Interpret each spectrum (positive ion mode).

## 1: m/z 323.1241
307.101	6
306.098	65	C15H16NO6+ loss of NH3
262.108	3
261.096	10
260.092	100	C14H14NO4+ loss of CH5NO2
242.082	42	C14H12NO3+ loss of CH7NO3
232.097	14	C13H14NO3+ loss of C2H5NO3
216.102	4
214.087	30	C13H12NO2+
198.092	23	C13H12NO+
196.076	11	C13H10NO+
170.097	4	C12H12N+
166.087	19	C9H12NO2+
157.050	3
120.081	16	C8H10N+
113.023	5	C5H5O3+
ID: Ion formula C15H19N2O6+; adduct and structure open. Class: Carboxylic acids and derivatives. RT 260 s.

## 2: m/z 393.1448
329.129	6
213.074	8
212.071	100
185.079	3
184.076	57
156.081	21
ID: Unassigned. RT 278 s.

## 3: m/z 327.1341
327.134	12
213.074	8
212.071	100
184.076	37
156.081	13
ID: Unassigned. RT 287 s.

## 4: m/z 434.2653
303.171	9	C17H23N2O3+
287.196	3
285.160	4	C17H21N2O2+
276.179	11
275.176	92	C16H23N2O2+
257.165	16	C16H21N2O+
245.186	9	C12H25N2O3+
229.170	11	C15H21N2+
163.095	6
162.092	100	C10H12NO+
134.096	3
128.107	8	C7H14NO+
120.081	52	C8H10N+
ID: Likely formula C23H35N3O5 ([M+H]+, ion C23H36N3O5+). RT 292 s.

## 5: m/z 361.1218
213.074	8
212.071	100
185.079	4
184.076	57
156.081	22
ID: No annotation. RT 301 s.

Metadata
Source: Mucilaginibacter sp. OK098
MS platform: Q Exactive
Preparation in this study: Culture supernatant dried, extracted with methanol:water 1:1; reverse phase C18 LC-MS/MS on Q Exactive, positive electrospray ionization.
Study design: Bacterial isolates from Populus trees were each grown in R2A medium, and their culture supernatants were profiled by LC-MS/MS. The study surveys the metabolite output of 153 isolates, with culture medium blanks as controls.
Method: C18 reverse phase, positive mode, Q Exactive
Material: culture supernatant
Medium: R2A
Extract: methanol-water (1:1)
Strain: Mucilaginibacter sp. OK098
Data set: Populus trees 153 microbial isolates
